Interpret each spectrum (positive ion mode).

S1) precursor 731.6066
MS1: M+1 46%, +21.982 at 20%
60.081 17
86.096 96 C5H12N+
104.107 12
125.000 68 C2H6O4P+
184.073 999 C5H15NO4P+
Result: sphingomyelin; SM 36:1;O2; C41H83N2O6P; [M+H]+. Sum composition; the individual chains are not resolved. RT = 18.4 min Collision energy 32.

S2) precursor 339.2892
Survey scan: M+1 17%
55.055 90 C4H7+
67.054 78 C5H7+
69.070 173 C5H9+
81.070 122 C6H9+
83.086 172 C6H11+
95.086 153 C7H11+
97.101 123 C7H13+
109.101 89 C8H13+
121.101 115 C9H13+
135.117 89 C10H15+
202.873 149
304.941 108
310.932 107
339.289 999 C21H39O3+ (precursor)
Result: Composition C21H39O3+; not identified further. Class: Glycerolipids. May be an in-source fragment. (p = 1.00). RT = 18.3 min Collision energy 32.

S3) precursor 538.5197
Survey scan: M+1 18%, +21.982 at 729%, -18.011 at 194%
67.054 12
81.070 15
82.065 46 C5H8N+
93.070 10
95.086 17
96.081 11
121.101 10
252.269 95 C17H34N+
256.262 14
264.268 999 C18H34N+
282.279 114 C18H36NO+
490.497 11
502.498 18
520.511 77 C34H66NO2+
Result: [M+H]+ of Cer 18:1;O2/16:0, C34H67NO3 (rule-based lipid annotation). RT = 18.2 min Collision energy 32.

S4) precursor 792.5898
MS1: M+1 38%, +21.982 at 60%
60.081 19
86.096 106 C5H12N+
104.107 14
125.000 77 C2H6O4P+
184.073 999 C5H15NO4P+
184.104 18
184.132 10
792.590 12 C46H83NO7P+ (precursor)
Result: ether phosphatidylcholine; PC O-38:6; C46H82NO7P; [M+H]+. RT = 18.4 min Collision energy 32.

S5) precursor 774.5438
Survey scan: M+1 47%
67.054 165
79.054 160
81.070 146
91.054 192 C7H7+
93.070 169 C7H9+
95.086 126 C7H11+
105.070 123 C8H9+
119.086 111 C9H11+
120.966 98
131.086 91 C10H11+
184.073 151 C5H15NO4P+
292.300 112 C20H38N+
385.274 999 C25H37O3+
390.277 323 C20H41NO4P+
Result: C45H76NO7P, [M+H]+: PE O-40:8 or an isomer (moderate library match). RT = 18.5 min Collision energy 32.

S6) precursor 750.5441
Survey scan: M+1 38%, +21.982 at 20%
57.034 307 C3H5O+
57.070 725 C4H9+
67.054 49 C5H7+
71.086 749 C5H11+
81.070 42 C6H9+
85.101 600 C6H13+
91.054 50 C7H7+
93.070 46 C7H9+
95.086 42 C7H11+
99.117 92 C7H15+
113.133 49 C8H17+
281.285 45 C19H37O+
354.280 70 C24H36NO+
609.525 999 C41H69O3+
Result: Composition C43H77NO7P+; not identified further. (p = 0.96). RT = 18.4 min Collision energy 32.

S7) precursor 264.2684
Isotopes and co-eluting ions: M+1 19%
67.054 7 C5H7+
79.054 10 C6H7+
82.065 76 C5H8N+
93.070 9 C7H9+
96.081 20 C6H10N+
96.937 15
107.085 8 C8H11+
128.964 9
135.970 7
146.974 26
203.880 8
209.878 10
227.952 20
264.268 999 C18H34N+ (precursor)
Result: Composition C18H34N+; not identified further. May be an in-source fragment. (p = 0.98). RT = 18.2 min Collision energy 32.

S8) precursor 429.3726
57.070 81 C4H9+
71.086 67 C5H11+
85.102 36
95.086 41 C7H11+
109.102 38
149.096 96 C10H13O+
163.112 196 C11H15O+
165.091 999 C10H13O2+
175.113 65
177.092 115 C11H13O2+
191.106 109 C12H15O2+
205.123 123 C13H17O2+
219.138 70 C14H19O2+
429.376 488 C29H49O2+ (precursor)
Result: Composition C29H49O2+; not identified further. (p = 0.98). RT = 18.3 min Collision energy 32.
Candidates for C29H48O2 [M+H]+, with the chance of each: Cc1c(C)c2c(c(C)c1O)CCC(C)(C=CCC(C)CCCC(C)CCCC(C)C)O2 (0.26); something else (0.74)

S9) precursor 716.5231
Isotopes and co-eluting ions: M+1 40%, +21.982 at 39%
57.070 90 C4H9+
67.054 109 C5H7+
69.070 45 C5H9+
71.086 77 C5H11+
81.070 173 C6H9+
83.086 67 C6H11+
85.101 47 C6H13+
95.086 189 C7H11+
97.101 43 C7H13+
109.101 101 C8H13+
123.117 60 C9H15+
184.074 42
263.238 40 C18H31O+
575.504 999 C37H67O4+
Result: phosphatidylethanolamine; PE 34:2; C39H74NO8P; [M+H]+. RT = 18.2 min Collision energy 32.

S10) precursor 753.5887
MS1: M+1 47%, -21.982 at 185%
67.054 11
69.070 11
71.073 48
81.070 13
86.096 440 C5H12N+
95.086 13
146.982 449 C2H5NaO4P+
264.268 15
308.294 40
530.531 44 C36H68NO+
548.541 19
570.522 999 C36H69NNaO2+
694.514 597 C38H74NNaO6P+
753.587 272 C41H83N2NaO6P+ (precursor)
Result: [M+Na]+ of SM 36:1;O2, C41H83N2O6P. (p = 0.98). RT = 18.4 min Collision energy 32.

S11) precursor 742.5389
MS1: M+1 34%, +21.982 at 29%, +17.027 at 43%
67.054 140 C5H7+
69.070 112 C5H9+
81.070 216 C6H9+
83.085 97 C6H11+
93.070 64 C7H9+
95.086 207 C7H11+
97.101 54 C7H13+
109.102 114 C8H13+
121.101 87 C9H13+
123.117 60 C9H15+
135.117 88 C10H15+
184.074 250 C5H15NO4P+
306.282 54
601.520 999 C39H69O4+
Result: Composition C41H77NO8P+; not identified further. (p = 1.00). RT = 18.3 min Collision energy 32.

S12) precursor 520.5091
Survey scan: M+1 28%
56.050 12
67.054 12
81.070 14
82.065 44 C5H8N+
93.070 12
95.086 16
121.102 12
252.269 97 C17H34N+
256.263 21
264.268 999 C18H34N+
282.279 119 C18H36NO+
490.500 10
502.497 28
520.509 77 C34H66NO2+ (precursor)
Result: Head-group and chain ions give ceramide: Cer 18:1;O2/16:0, C34H67NO3, [M+H-H2O]+. RT = 18.2 min Collision energy 32.

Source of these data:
MS platform: Thermo Q Exactive HF-X Orbitrap
This injection: run type: pooled QC; chromatography: Reversed phase; Acquity UPLC HSS T3 C18 (100 x 2.1mm, 1.8um); material: Seminal plasma
Dataset: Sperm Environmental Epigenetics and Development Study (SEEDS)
